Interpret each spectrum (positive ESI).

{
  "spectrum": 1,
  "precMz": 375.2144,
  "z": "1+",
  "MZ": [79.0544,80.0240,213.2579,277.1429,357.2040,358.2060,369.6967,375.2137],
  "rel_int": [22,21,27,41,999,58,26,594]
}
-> Ion C20H32NaO5+, likely [M+Na]+ of C20H32O5; structure open. Retention time: 3.5 min.
Fragment ions: m/z 375.2137 C20H32NaO5+ (precursor) | m/z 357.2040 C20H30NaO4+ (H2O lost) | m/z 277.1429 C16H21O4+ (C4H11NaO lost)
Candidates for C20H32O5 [M+Na]+, with the chance of each: 0.49 Prostaglandin E2, CCCCCC(O)C=CC1C(O)CC(=O)C1CC=CCCCC(=O)O | 0.26 PGI2, CCCCCC(O)C=CC1C(O)CC2OC(=CCCCC(=O)O)CC21 | 0.07 PGD2 (LMFA03010004), CCCCCC(O)C=CC1C(=O)CC(O)C1CC=CCCCC(=O)O | 0.05 Prostaglandin H2, CCCCCC(O)C=CC1C2CC(OO2)C1CC=CCCCC(=O)O | 0.13 something else

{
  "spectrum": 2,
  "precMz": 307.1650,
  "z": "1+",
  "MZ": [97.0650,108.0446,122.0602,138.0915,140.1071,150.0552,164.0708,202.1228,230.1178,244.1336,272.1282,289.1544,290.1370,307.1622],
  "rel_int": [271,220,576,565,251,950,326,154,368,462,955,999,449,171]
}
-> The ion is C16H23N2O4+. Retention time: 3.5 min.
Fragment ions: m/z 307.1622 C16H23N2O4+ (precursor) | m/z 289.1544 C16H21N2O3+ (H2O lost) | m/z 272.1282 C16H18NO3+ (H2O + NH3 lost) | m/z 244.1336 C15H18NO2+ (CH5NO2 lost) | m/z 230.1178 C14H16NO2+ (C2H7NO2 lost) | m/z 202.1228 C13H16NO+ | m/z 164.0708 C9H10NO2+ | m/z 150.0552 C8H8NO2+ | m/z 140.1071 C8H14NO+ | m/z 138.0915 C8H12NO+ | m/z 122.0602 C7H8NO+ | m/z 108.0446 C6H6NO+ | m/z 97.0650 C6H9O+

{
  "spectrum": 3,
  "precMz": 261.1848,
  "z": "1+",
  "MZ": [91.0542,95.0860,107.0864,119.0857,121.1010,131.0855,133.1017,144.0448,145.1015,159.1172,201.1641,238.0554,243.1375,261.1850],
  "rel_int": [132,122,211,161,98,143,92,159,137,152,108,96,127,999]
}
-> The ion is C17H25O2+. Retention time: 3.6 min.
Fragment ions: m/z 261.1850 C17H25O2+ (precursor) | m/z 201.1641 C15H21+ (C2H4O2 lost) | m/z 159.1172 C12H15+ | m/z 145.1015 C11H13+ | m/z 133.1017 C10H13+ | m/z 131.0855 C10H11+ | m/z 121.1010 C9H13+ | m/z 119.0857 C9H11+ | m/z 107.0864 C8H11+ | m/z 95.0860 C7H11+ | m/z 91.0542 C7H7+

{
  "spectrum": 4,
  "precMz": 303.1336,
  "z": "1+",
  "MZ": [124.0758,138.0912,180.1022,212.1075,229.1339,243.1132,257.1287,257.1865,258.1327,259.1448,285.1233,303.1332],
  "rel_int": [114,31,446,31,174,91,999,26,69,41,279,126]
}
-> Ion C16H19N2O4+, likely [M+H]+ of C16H18N2O4; structure open. Retention time: 3.6 min.
Fragment ions: m/z 303.1332 C16H19N2O4+ (precursor) | m/z 285.1233 C16H17N2O3+ (H2O lost) | m/z 259.1448 C15H19N2O2+ (CO2 lost) | m/z 257.1287 C15H17N2O2+ (CH2O2 lost) | m/z 243.1132 C14H15N2O2+ (C2H4O2 lost) | m/z 229.1339 C14H17N2O+ (C2H2O3 lost) | m/z 180.1022 C10H14NO2+ | m/z 124.0758 C7H10NO+
Candidates for C16H18N2O4 [M+H]+, with the chance of each: 0.17 C=CC1=C(C)C(=CC2=C(C)C(CCC(=O)O)C(=O)N2)NC1=O | 0.83 something else

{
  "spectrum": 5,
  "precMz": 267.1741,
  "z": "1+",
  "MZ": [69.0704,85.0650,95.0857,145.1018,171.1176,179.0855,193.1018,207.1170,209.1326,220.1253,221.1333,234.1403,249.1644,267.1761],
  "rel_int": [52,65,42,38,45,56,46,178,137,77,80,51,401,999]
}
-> The ion is C19H23O+. Retention time: 3.5 min.
Fragment ions: m/z 267.1761 C19H23O+ (precursor) | m/z 249.1644 C19H21+ (H2O lost) | m/z 234.1403 C18H18+• | m/z 221.1333 C17H17+ (C2H6O lost) | m/z 220.1253 C17H16+• | m/z 209.1326 C16H17+ (C3H6O lost) | m/z 207.1170 C16H15+ (C3H8O lost) | m/z 193.1018 C15H13+ (C4H10O lost) | m/z 179.0855 C14H11+ (C5H12O lost) | m/z 171.1176 C13H15+ (C6H8O lost) | m/z 145.1018 C11H13+ | m/z 95.0857 C7H11+ | m/z 85.0650 C5H9O+ | m/z 69.0704 C5H9+

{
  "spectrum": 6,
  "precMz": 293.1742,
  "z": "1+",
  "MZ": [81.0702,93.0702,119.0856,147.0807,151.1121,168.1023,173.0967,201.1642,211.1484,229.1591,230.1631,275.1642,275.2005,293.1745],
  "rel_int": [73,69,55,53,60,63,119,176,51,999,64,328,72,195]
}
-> Tentative composition C17H25O4+. Retention time: 3.7 min.
Fragment ions: m/z 293.1745 C17H25O4+ (precursor) | m/z 275.1642 C17H23O3+ (H2O lost) | m/z 229.1591 C16H21O+ (CH2O2 + H2O lost) | m/z 211.1484 C16H19+ (CH6O4 lost) | m/z 201.1642 C15H21+ (C2H4O4 lost) | m/z 173.0967 C12H13O+ | m/z 151.1121 C10H15O+ | m/z 147.0807 C10H11O+ | m/z 119.0856 C9H11+ | m/z 93.0702 C7H9+ | m/z 81.0702 C6H9+

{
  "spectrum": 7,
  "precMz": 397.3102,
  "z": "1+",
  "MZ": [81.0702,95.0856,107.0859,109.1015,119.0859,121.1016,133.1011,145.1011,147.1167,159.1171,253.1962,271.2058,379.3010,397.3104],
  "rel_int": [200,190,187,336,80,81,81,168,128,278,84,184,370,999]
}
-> The ion is C27H41O2+. Likely class: Steroids and steroid derivatives. Retention time: 3.6 min.
Fragment ions: m/z 397.3104 C27H41O2+ (precursor) | m/z 379.3010 C27H39O+ (H2O lost) | m/z 271.2058 C19H27O+ | m/z 253.1962 C19H25+ | m/z 159.1171 C12H15+ | m/z 147.1167 C11H15+ | m/z 145.1011 C11H13+ | m/z 133.1011 C10H13+ | m/z 121.1016 C9H13+ | m/z 119.0859 C9H11+ | m/z 109.1015 C8H13+ | m/z 107.0859 C8H11+ | m/z 95.0856 C7H11+ | m/z 81.0702 C6H9+

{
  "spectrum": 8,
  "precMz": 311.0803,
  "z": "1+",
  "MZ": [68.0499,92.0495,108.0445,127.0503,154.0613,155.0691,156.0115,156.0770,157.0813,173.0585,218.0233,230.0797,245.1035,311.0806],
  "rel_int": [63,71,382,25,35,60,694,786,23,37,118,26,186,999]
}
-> [M+H]+ of Sulfadimethoxine (C12H14N4O4S); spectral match. COc1cc(NS(=O)(=O)c2ccc(N)cc2)nc(OC)n1 Alternative with the same formula: Sulfadoxine (COc1ncnc(NS(=O)(=O)c2ccc(N)cc2)c1OC). Compound class: Benzenoids > Benzene and substituted derivatives. Retention time: 3.7 min.
Fragment ions: m/z 311.0806 C12H15N4O4S+ (precursor) | m/z 245.1035 C12H13N4O2+ (H2O2S lost) | m/z 218.0233 C6H8N3O4S+ (C6H7N lost) | m/z 156.0770 C6H10N3O2+ | m/z 156.0115 C6H6NO2S+ | m/z 154.0613 C6H8N3O2+ | m/z 127.0503 C5H7N2O2+ | m/z 108.0445 C6H6NO+ | m/z 92.0495 C6H6N+

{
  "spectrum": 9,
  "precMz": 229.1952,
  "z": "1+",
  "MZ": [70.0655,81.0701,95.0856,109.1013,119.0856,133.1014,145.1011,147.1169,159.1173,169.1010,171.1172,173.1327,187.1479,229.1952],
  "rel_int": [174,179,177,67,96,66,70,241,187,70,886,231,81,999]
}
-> The ion is best explained as C17H25+. Retention time: 3.6 min.
Fragment ions: m/z 229.1952 C17H25+ (precursor) | m/z 187.1479 C14H19+ (C3H6 lost) | m/z 173.1327 C13H17+ (C4H8 lost) | m/z 171.1172 C13H15+ (C4H10 lost) | m/z 159.1173 C12H15+ (C5H10 lost) | m/z 147.1169 C11H15+ (C6H10 lost) | m/z 145.1011 C11H13+ (C6H12 lost) | m/z 133.1014 C10H13+ (C7H12 lost) | m/z 119.0856 C9H11+ | m/z 109.1013 C8H13+ | m/z 95.0856 C7H11+ | m/z 81.0701 C6H9+

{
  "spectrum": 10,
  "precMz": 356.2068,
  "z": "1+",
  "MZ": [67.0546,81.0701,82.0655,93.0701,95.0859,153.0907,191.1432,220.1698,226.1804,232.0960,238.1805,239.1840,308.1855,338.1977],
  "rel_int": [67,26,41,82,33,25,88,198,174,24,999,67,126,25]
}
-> Tentative composition C18H30NO6+. Retention time: 3.6 min.
Fragment ions: m/z 308.1855 C17H26NO4+ (CH4O2 lost) | m/z 238.1805 C14H24NO2+ | m/z 226.1804 C13H24NO2+ | m/z 220.1698 C14H22NO+ | m/z 191.1432 C13H19O+ | m/z 93.0701 C7H9+ | m/z 82.0655 C5H8N+ | m/z 67.0546 C5H7+

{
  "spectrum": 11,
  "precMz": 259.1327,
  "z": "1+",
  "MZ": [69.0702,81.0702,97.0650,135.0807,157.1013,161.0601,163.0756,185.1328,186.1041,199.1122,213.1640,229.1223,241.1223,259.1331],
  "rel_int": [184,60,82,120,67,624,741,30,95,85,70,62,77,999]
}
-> The ion is C16H19O3+. Retention time: 3.7 min.
Fragment ions: m/z 259.1331 C16H19O3+ (precursor) | m/z 241.1223 C16H17O2+ (H2O lost) | m/z 229.1223 C15H17O2+ (CH2O lost) | m/z 199.1122 C14H15O+ (C2H4O2 lost) | m/z 186.1041 C13H14O+• | m/z 185.1328 C14H17+ (C2H2O3 lost) | m/z 163.0756 C10H11O2+ (C6H8O lost) | m/z 161.0601 C10H9O2+ (C6H10O lost) | m/z 157.1013 C12H13+ | m/z 135.0807 C9H11O+ | m/z 97.0650 C6H9O+ | m/z 81.0702 C6H9+ | m/z 69.0702 C5H9+

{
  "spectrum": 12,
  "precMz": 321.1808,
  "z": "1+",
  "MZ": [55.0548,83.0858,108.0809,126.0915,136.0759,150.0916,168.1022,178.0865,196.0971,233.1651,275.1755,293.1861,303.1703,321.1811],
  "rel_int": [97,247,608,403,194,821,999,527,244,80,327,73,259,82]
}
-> Ion C17H25N2O4+, likely [M+H]+ of C17H24N2O4; structure open. Retention time: 3.6 min.
Fragment ions: m/z 321.1811 C17H25N2O4+ (precursor) | m/z 303.1703 C17H23N2O3+ (H2O lost) | m/z 293.1861 C16H25N2O3+ (CO lost) | m/z 275.1755 C16H23N2O2+ (CH2O2 lost) | m/z 233.1651 C14H21N2O+ (C3H4O3 lost) | m/z 196.0971 C10H14NO3+ | m/z 178.0865 C10H12NO2+ | m/z 168.1022 C9H14NO2+ | m/z 150.0916 C9H12NO+ | m/z 136.0759 C8H10NO+ | m/z 126.0915 C7H12NO+ | m/z 108.0809 C7H10N+ | m/z 83.0858 C6H11+ | m/z 55.0548 C4H7+

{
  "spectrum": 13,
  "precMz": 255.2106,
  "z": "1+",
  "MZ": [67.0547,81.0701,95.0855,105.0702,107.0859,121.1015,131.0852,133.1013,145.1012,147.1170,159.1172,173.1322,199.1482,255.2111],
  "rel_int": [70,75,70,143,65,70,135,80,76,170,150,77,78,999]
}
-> The ion is C19H27+. Retention time: 3.5 min.
Fragment ions: m/z 255.2111 C19H27+ (precursor) | m/z 199.1482 C15H19+ (C4H8 lost) | m/z 173.1322 C13H17+ (C6H10 lost) | m/z 159.1172 C12H15+ (C7H12 lost) | m/z 147.1170 C11H15+ | m/z 145.1012 C11H13+ | m/z 133.1013 C10H13+ | m/z 131.0852 C10H11+ | m/z 121.1015 C9H13+ | m/z 107.0859 C8H11+ | m/z 105.0702 C8H9+ | m/z 95.0855 C7H11+ | m/z 81.0701 C6H9+ | m/z 67.0547 C5H7+
Candidates, with the chance of each: 0.17 Androsterone, CC12CCC3C(CCC4CC(O)CCC43C)C1CCC2=O as [M+H-2H2O]+ | 0.16 CC12CCCC1C1=CC=C3C=CCCC3(C)C1CC2 as [M+H]+ | 0.67 something else

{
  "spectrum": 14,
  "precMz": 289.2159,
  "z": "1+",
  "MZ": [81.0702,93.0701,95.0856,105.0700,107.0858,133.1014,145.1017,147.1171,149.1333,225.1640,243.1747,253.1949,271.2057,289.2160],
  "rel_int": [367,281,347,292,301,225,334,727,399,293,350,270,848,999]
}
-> The ion is C19H29O2+. Retention time: 3.6 min.
Fragment ions: m/z 289.2160 C19H29O2+ (precursor) | m/z 271.2057 C19H27O+ (H2O lost) | m/z 253.1949 C19H25+ (2 H2O lost) | m/z 243.1747 C17H23O+ (C2H6O lost) | m/z 225.1640 C17H21+ (C2H8O2 lost) | m/z 149.1333 C11H17+ | m/z 147.1171 C11H15+ | m/z 145.1017 C11H13+ | m/z 133.1014 C10H13+ | m/z 107.0858 C8H11+ | m/z 105.0700 C8H9+ | m/z 95.0856 C7H11+ | m/z 93.0701 C7H9+ | m/z 81.0702 C6H9+
Candidates, with the chance of each: 0.17 CC12CC(O)C3C(CCC4CC(O)CCC43C)C1CCC2=O as [M+H-H2O]+ | 0.13 Dehydroepiandrosterone, CC12CCC3C(CC=C4CC(O)CCC43C)C1CCC2=O as [M+H]+ | 0.08 CC12CC(=O)C3C(CCC4CCCCC43C)C1CCC2=O as [M+H]+ | 0.03 CC12CCCC1C1CCC3CC(=O)CCC3(C)C1C(=O)C2 as [M+H]+ (in silico) | 0.59 something else

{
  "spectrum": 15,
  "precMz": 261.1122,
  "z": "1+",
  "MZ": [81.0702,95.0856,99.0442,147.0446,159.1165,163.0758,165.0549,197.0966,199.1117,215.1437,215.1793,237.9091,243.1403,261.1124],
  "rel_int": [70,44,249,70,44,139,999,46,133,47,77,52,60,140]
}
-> The ion is C15H17O4+. Retention time: 3.4 min.
Fragment ions: m/z 261.1124 C15H17O4+ (precursor) | m/z 199.1117 C14H15O+ (CH2O3 lost) | m/z 197.0966 C14H13O+ (CH2O2 + H2O lost) | m/z 165.0549 C9H9O3+ (C6H8O lost) | m/z 163.0758 C10H11O2+ (C5H6O2 lost) | m/z 159.1165 C12H15+ | m/z 147.0446 C9H7O2+ | m/z 99.0442 C5H7O2+ | m/z 95.0856 C7H11+ | m/z 81.0702 C6H9+

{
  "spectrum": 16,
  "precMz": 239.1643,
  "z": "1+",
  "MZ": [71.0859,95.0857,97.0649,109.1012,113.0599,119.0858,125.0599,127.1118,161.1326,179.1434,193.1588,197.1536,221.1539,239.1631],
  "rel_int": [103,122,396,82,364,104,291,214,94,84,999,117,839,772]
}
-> The ion is C14H23O3+. Retention time: 3.8 min.
Fragment ions: m/z 239.1631 C14H23O3+ (precursor) | m/z 221.1539 C14H21O2+ (H2O lost) | m/z 197.1536 C12H21O2+ (C2H2O lost) | m/z 193.1588 C13H21O+ (CH2O2 lost) | m/z 179.1434 C12H19O+ (C2H4O2 lost) | m/z 161.1326 C12H17+ (C2H6O3 lost) | m/z 127.1118 C8H15O+ | m/z 125.0599 C7H9O2+ | m/z 119.0858 C9H11+ | m/z 113.0599 C6H9O2+ | m/z 109.1012 C8H13+ | m/z 97.0649 C6H9O+ | m/z 95.0857 C7H11+ | m/z 71.0859 C5H11+
Candidates for C14H22O3 [M+H]+, with the chance of each: 0.07 3,4-Dimethyl-5-pentyl-2-furanpropanoic acid, CCCCCc1oc(CCC(=O)O)c(C)c1C | 0.93 something else

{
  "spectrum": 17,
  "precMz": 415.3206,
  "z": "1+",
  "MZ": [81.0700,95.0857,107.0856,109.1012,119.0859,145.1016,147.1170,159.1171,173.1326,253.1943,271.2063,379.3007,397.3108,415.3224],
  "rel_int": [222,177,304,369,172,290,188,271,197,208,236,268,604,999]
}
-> The ion is C27H43O3+. Likely class: Steroids and steroid derivatives. Retention time: 3.6 min.
Fragment ions: m/z 415.3224 C27H43O3+ (precursor) | m/z 397.3108 C27H41O2+ (H2O lost) | m/z 379.3007 C27H39O+ (2 H2O lost) | m/z 271.2063 C19H27O+ | m/z 253.1943 C19H25+ | m/z 173.1326 C13H17+ | m/z 159.1171 C12H15+ | m/z 147.1170 C11H15+ | m/z 145.1016 C11H13+ | m/z 119.0859 C9H11+ | m/z 109.1012 C8H13+ | m/z 107.0856 C8H11+ | m/z 95.0857 C7H11+ | m/z 81.0700 C6H9+

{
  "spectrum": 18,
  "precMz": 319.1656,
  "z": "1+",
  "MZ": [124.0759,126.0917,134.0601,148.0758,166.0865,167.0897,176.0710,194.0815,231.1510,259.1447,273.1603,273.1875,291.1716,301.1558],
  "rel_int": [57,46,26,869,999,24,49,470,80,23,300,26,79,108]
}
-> Ion C17H23N2O4+, likely [M+H]+ of C17H22N2O4; structure open. Retention time: 3.5 min.
Fragment ions: m/z 301.1558 C17H21N2O3+ (H2O lost) | m/z 291.1716 C16H23N2O3+ (CO lost) | m/z 273.1603 C16H21N2O2+ (CH2O2 lost) | m/z 194.0815 C10H12NO3+ | m/z 176.0710 C10H10NO2+ | m/z 166.0865 C9H12NO2+ | m/z 148.0758 C9H10NO+ | m/z 126.0917 C7H12NO+ | m/z 124.0759 C7H10NO+

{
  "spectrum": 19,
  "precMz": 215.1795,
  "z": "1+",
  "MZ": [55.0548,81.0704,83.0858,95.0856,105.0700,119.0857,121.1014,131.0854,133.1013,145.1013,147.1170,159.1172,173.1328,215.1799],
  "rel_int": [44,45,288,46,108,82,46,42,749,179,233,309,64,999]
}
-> The ion is C16H23+. Retention time: 3.6 min.
Fragment ions: m/z 215.1799 C16H23+ (precursor) | m/z 173.1328 C13H17+ (C3H6 lost) | m/z 159.1172 C12H15+ (C4H8 lost) | m/z 147.1170 C11H15+ (C5H8 lost) | m/z 145.1013 C11H13+ (C5H10 lost) | m/z 133.1013 C10H13+ (C6H10 lost) | m/z 131.0854 C10H11+ (C6H12 lost) | m/z 121.1014 C9H13+ (C7H10 lost) | m/z 119.0857 C9H11+ (C7H12 lost) | m/z 105.0700 C8H9+ | m/z 95.0856 C7H11+ | m/z 83.0858 C6H11+ | m/z 81.0704 C6H9+ | m/z 55.0548 C4H7+

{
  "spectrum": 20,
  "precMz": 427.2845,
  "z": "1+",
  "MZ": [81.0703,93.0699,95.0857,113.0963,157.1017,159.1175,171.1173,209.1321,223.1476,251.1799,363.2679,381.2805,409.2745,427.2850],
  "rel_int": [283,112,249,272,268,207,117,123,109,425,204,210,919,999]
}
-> The ion is C27H39O4+. Likely class: Steroids and steroid derivatives. Retention time: 3.5 min.
Fragment ions: m/z 427.2850 C27H39O4+ (precursor) | m/z 409.2745 C27H37O3+ (H2O lost) | m/z 381.2805 C26H37O2+ (CH2O2 lost) | m/z 363.2679 C26H35O+ (CH2O2 + H2O lost) | m/z 251.1799 C19H23+ | m/z 223.1476 C17H19+ | m/z 209.1321 C16H17+ | m/z 171.1173 C13H15+ | m/z 159.1175 C12H15+ | m/z 157.1017 C12H13+ | m/z 113.0963 C7H13O+ | m/z 95.0857 C7H11+ | m/z 93.0699 C7H9+ | m/z 81.0703 C6H9+

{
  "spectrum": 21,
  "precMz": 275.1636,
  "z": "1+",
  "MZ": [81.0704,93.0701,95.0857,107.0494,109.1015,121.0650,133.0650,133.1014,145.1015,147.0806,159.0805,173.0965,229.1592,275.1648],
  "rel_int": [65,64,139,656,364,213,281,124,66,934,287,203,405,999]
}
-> Ion C17H23O3+, likely [M+H]+ of C17H22O3; structure open. Likely class: Prenol lipids. Retention time: 3.5 min.
Fragment ions: m/z 275.1648 C17H23O3+ (precursor) | m/z 229.1592 C16H21O+ (CH2O2 lost) | m/z 173.0965 C12H13O+ | m/z 159.0805 C11H11O+ | m/z 147.0806 C10H11O+ | m/z 145.1015 C11H13+ | m/z 133.1014 C10H13+ | m/z 133.0650 C9H9O+ | m/z 121.0650 C8H9O+ | m/z 109.1015 C8H13+ | m/z 107.0494 C7H7O+ | m/z 95.0857 C7H11+ | m/z 93.0701 C7H9+ | m/z 81.0704 C6H9+
Candidates for C17H22O3 [M+H]+, with the chance of each: 0.18 Podocarpic acid, CC1(C(=O)O)CCCC2(C)c3cc(O)ccc3CCC12 | 0.09 13-Hydroxy-8,11,13-podocarpatrien-18-oic acid, CC1(C(=O)O)CCCC2(C)c3ccc(O)cc3CCC12 | 0.07 CC12CCC(=O)C=C1CCC1C2=CCCC1(C)C(=O)O | 0.66 something else

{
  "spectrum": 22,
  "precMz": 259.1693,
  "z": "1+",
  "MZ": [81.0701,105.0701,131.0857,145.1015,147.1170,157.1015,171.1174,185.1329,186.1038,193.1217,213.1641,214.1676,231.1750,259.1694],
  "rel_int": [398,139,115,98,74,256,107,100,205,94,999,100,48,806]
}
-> Ion C17H23O2+, likely [M+H]+ of C17H22O2; structure open. Retention time: 3.6 min.
Fragment ions: m/z 259.1694 C17H23O2+ (precursor) | m/z 231.1750 C16H23O+ (CO lost) | m/z 213.1641 C16H21+ (CH2O2 lost) | m/z 193.1217 C12H17O2+ (C5H6 lost) | m/z 186.1038 C13H14O+• | m/z 185.1329 C14H17+ (C3H6O2 lost) | m/z 171.1174 C13H15+ (C4H8O2 lost) | m/z 157.1015 C12H13+ | m/z 147.1170 C11H15+ | m/z 145.1015 C11H13+ | m/z 131.0857 C10H11+ | m/z 105.0701 C8H9+ | m/z 81.0701 C6H9+
Candidates for C17H22O2 [M+H]+, with the chance of each: 0.13 C=C1CCC2C(OC(=O)C23CC3C)C2C(=C)CCC12 | 0.04 C=C1CCC2C(=CCC)C(=O)OC2C2C(=C)CCC12 | 0.83 something else

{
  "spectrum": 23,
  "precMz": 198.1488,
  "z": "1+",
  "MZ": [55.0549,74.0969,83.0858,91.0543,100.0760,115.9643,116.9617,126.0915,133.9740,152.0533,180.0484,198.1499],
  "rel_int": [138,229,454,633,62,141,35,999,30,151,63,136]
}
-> The ion is C11H20NO2+. Retention time: 3.6 min.
Fragment ions: m/z 198.1499 C11H20NO2+ (precursor) | m/z 126.0915 C7H12NO+ (C4H8O lost) | m/z 100.0760 C5H10NO+ (C6H10O lost) | m/z 91.0543 C7H7+ | m/z 83.0858 C6H11+ | m/z 74.0969 C4H12N+ | m/z 55.0549 C4H7+

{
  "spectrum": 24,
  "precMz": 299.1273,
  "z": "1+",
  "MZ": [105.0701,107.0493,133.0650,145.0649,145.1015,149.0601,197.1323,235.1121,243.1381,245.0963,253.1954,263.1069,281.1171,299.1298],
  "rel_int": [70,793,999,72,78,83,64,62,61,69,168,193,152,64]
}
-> Formula C18H18O4, ion [M+H]+. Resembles Enterolactone (O=C1OCC(Cc2cccc(O)c2)C1Cc1cccc(O)c1) but not peak for peak; possibly an isomer. Compound class: Lignans, neolignans and related compounds / Furanoid lignans. Retention time: 3.6 min.
Fragment ions: m/z 299.1298 C18H19O4+ (precursor) | m/z 281.1171 C18H17O3+ (H2O lost) | m/z 263.1069 C18H15O2+ (2 H2O lost) | m/z 245.0963 C18H13O+ (3 H2O lost) | m/z 235.1121 C17H15O+ (CH2O2 + H2O lost) | m/z 149.0601 C9H9O2+ | m/z 145.0649 C10H9O+ | m/z 133.0650 C9H9O+ | m/z 107.0493 C7H7O+ | m/z 105.0701 C8H9+

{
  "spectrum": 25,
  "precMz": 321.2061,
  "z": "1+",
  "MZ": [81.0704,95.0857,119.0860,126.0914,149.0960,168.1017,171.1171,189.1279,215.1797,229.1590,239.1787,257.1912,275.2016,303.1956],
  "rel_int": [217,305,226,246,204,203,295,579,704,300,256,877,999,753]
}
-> Ion C19H29O4+, likely [M+H]+ of C19H28O4; structure open. Retention time: 3.8 min.
Fragment ions: m/z 303.1956 C19H27O3+ (H2O lost) | m/z 275.2016 C18H27O2+ (CH2O2 lost) | m/z 257.1912 C18H25O+ (CH2O2 + H2O lost) | m/z 239.1787 C18H23+ (CH6O4 lost) | m/z 229.1590 C16H21O+ (C3H8O3 lost) | m/z 215.1797 C16H23+ | m/z 189.1279 C13H17O+ | m/z 171.1171 C13H15+ | m/z 149.0960 C10H13O+ | m/z 119.0860 C9H11+ | m/z 95.0857 C7H11+ | m/z 81.0704 C6H9+

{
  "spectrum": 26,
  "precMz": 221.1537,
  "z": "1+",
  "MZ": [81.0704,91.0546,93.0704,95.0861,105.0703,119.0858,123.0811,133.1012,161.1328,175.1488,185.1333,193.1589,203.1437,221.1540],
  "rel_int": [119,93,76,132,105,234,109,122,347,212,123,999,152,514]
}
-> The ion is C14H21O2+. Retention time: 3.7 min.
Fragment ions: m/z 221.1540 C14H21O2+ (precursor) | m/z 203.1437 C14H19O+ (H2O lost) | m/z 193.1589 C13H21O+ (CO lost) | m/z 185.1333 C14H17+ (2 H2O lost) | m/z 175.1488 C13H19+ (CH2O2 lost) | m/z 161.1328 C12H17+ (C2H4O2 lost) | m/z 133.1012 C10H13+ (C4H8O2 lost) | m/z 123.0811 C8H11O+ (C6H10O lost) | m/z 119.0858 C9H11+ | m/z 105.0703 C8H9+ | m/z 95.0861 C7H11+ | m/z 93.0704 C7H9+ | m/z 91.0546 C7H7+ | m/z 81.0704 C6H9+

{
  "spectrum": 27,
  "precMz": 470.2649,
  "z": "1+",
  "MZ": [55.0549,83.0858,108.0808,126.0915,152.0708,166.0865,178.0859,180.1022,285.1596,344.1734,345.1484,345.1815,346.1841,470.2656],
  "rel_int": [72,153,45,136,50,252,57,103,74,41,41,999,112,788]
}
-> The ion is C26H36N3O5+. Possibly formed in the source. Retention time: 3.6 min.
Fragment ions: m/z 470.2656 C26H36N3O5+ (precursor) | m/z 345.1815 C19H25N2O4+ | m/z 345.1484 C23H21O3+ | m/z 285.1596 C17H21N2O2+ | m/z 180.1022 C10H14NO2+ | m/z 178.0859 C10H12NO2+ | m/z 166.0865 C9H12NO2+ | m/z 152.0708 C8H10NO2+ | m/z 126.0915 C7H12NO+ | m/z 108.0808 C7H10N+ | m/z 83.0858 C6H11+ | m/z 55.0549 C4H7+

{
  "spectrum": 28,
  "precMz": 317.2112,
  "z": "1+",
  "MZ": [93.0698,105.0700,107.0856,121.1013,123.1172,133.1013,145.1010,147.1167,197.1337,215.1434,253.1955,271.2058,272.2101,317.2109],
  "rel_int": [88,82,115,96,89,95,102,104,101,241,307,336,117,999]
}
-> Ion C20H29O3+, likely [M+H]+ of C20H28O3; structure open. Retention time: 3.4 min.
Fragment ions: m/z 317.2109 C20H29O3+ (precursor) | m/z 271.2058 C19H27O+ (CH2O2 lost) | m/z 253.1955 C19H25+ (CH2O2 + H2O lost) | m/z 215.1434 C15H19O+ | m/z 197.1337 C15H17+ | m/z 147.1167 C11H15+ | m/z 145.1010 C11H13+ | m/z 133.1013 C10H13+ | m/z 123.1172 C9H15+ | m/z 121.1013 C9H13+ | m/z 107.0856 C8H11+ | m/z 105.0700 C8H9+ | m/z 93.0698 C7H9+
Candidates for C20H28O3 [M+H]+, with the chance of each: 0.07 C=C1C(=O)C23CCC1CC2C1(C)CCCC(C)(C(=O)O)C1CC3 | 0.05 C=C1C(=O)C23CCC4C(C)(C(=O)O)CCCC4(C)C2CCC1C3 | 0.04 CCC1(C)CC2C3(C1)C(=O)CC1C4(C)CCCC1(OC4=O)C23C | 0.84 something else

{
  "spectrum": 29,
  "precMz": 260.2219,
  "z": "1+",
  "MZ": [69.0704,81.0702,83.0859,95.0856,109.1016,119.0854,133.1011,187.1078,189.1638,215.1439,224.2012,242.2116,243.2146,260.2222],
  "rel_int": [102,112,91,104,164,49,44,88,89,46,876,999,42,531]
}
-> Ion C14H30NO3+, likely [M+H]+ of C14H29NO3; structure open. Likely class: Fatty Acyls. Retention time: 3.5 min.
Fragment ions: m/z 260.2222 C14H30NO3+ (precursor) | m/z 242.2116 C14H28NO2+ (H2O lost) | m/z 224.2012 C14H26NO+ (2 H2O lost) | m/z 189.1638 C14H21+ (H9NO3 lost) | m/z 133.1011 C10H13+ | m/z 119.0854 C9H11+ | m/z 109.1016 C8H13+ | m/z 95.0856 C7H11+ | m/z 83.0859 C6H11+ | m/z 81.0702 C6H9+ | m/z 69.0704 C5H9+

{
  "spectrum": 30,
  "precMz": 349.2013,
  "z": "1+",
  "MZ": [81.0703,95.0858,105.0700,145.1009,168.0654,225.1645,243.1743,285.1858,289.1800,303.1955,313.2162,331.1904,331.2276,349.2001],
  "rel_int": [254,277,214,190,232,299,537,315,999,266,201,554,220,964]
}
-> The ion is C20H29O5+. Retention time: 3.6 min.
Fragment ions: m/z 349.2001 C20H29O5+ (precursor) | m/z 331.1904 C20H27O4+ (H2O lost) | m/z 303.1955 C19H27O3+ (CH2O2 lost) | m/z 289.1800 C18H25O3+ (C2H4O2 lost) | m/z 285.1858 C19H25O2+ (CH2O2 + H2O lost) | m/z 243.1743 C17H23O+ | m/z 225.1645 C17H21+ | m/z 145.1009 C11H13+ | m/z 105.0700 C8H9+ | m/z 95.0858 C7H11+ | m/z 81.0703 C6H9+

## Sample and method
Species: Rattus norvegicus
Mass spectrometer: Q Exactive
Preparation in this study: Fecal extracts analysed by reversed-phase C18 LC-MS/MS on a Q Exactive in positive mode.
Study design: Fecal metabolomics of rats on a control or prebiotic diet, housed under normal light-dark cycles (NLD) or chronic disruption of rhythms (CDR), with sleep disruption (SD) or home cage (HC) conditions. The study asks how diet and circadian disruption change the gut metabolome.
Treatment: prebiotic diet
Material: feces
Setting: chronic disruption of rhythms
Project: ONR Primary - Rat - fecal
